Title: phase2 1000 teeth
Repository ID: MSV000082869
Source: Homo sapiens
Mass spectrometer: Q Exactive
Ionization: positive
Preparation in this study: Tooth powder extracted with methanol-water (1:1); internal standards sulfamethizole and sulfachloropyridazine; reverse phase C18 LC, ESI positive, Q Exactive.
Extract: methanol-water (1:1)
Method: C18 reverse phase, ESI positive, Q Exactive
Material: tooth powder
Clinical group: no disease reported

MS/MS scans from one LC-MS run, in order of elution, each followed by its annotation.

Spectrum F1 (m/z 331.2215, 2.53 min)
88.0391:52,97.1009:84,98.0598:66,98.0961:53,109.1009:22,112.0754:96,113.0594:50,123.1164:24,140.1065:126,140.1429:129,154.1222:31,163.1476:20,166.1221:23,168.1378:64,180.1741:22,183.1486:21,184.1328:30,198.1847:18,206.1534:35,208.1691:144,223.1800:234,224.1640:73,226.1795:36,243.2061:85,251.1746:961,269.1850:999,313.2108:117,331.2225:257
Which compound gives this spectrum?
Ion C16H31N2O5+, likely [M+H]+ of C16H30N2O5; structure open.
Peak formulas, by exact mass: 88.0391 C3H6NO2+; 97.1009 C7H13+; 98.0598 C5H8NO+; 98.0961 C6H12N+; 112.0754 C6H10NO+; 113.0594 C6H9O2+; 140.1065 C8H14NO+; 140.1429 C9H18N+; 168.1378 C10H18NO+; 208.1691 C13H22NO+; 223.1800 C13H23N2O+; 224.1640 C13H22NO2+; 243.2061 C13H27N2O2+; 251.1746 C14H23N2O2+; 269.1850 C14H25N2O3+; 313.2108 C16H29N2O4+; 331.2225 precursor

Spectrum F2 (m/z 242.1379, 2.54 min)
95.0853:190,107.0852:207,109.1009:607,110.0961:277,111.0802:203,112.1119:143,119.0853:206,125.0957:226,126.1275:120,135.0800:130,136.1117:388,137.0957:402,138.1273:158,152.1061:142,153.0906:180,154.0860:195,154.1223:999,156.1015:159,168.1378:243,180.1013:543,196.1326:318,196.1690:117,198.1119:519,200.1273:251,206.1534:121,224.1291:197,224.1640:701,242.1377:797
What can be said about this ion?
Ion formula C12H20NO4+; adduct and structure open.
Peak formulas, by exact mass: 95.0853 C7H11+; 107.0852 C8H11+; 109.1009 C8H13+; 110.0961 C7H12N+; 111.0802 C7H11O+; 112.1119 C7H14N+; 119.0853 C9H11+; 125.0957 C8H13O+; 126.1275 C8H16N+; 135.0800 C9H11O+; 136.1117 C9H14N+; 137.0957 C9H13O+; 138.1273 C9H16N+; 152.1061 C9H14NO+; 153.0906 C9H13O2+; 154.0860 C8H12NO2+; 154.1223 C9H16NO+; 156.1015 C8H14NO2+; 168.1378 C10H18NO+; 180.1013 C10H14NO2+; 196.1326 C11H18NO2+; 198.1119 C10H16NO3+; 200.1273 C10H18NO3+; 242.1377 precursor

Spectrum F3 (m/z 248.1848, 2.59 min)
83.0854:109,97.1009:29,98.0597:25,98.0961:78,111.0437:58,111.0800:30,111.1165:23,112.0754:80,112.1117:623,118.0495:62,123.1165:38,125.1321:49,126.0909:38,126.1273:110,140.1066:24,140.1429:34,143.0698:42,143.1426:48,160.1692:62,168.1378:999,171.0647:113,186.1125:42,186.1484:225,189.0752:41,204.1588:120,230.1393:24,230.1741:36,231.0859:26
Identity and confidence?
Ion formula C12H26NO4+; adduct and structure open.
Peak formulas, by exact mass: 83.0854 C6H11+; 98.0961 C6H12N+; 111.0437 C6H7O2+; 112.0754 C6H10NO+; 112.1117 C7H14N+; 118.0495 C4H8NO3+; 125.1321 C9H17+; 126.1273 C8H16N+; 143.1426 C9H19O+; 160.1692 C9H22NO+; 168.1378 C10H18NO+; 186.1125 C9H16NO3+; 186.1484 C10H20NO2+; 204.1588 C10H22NO3+
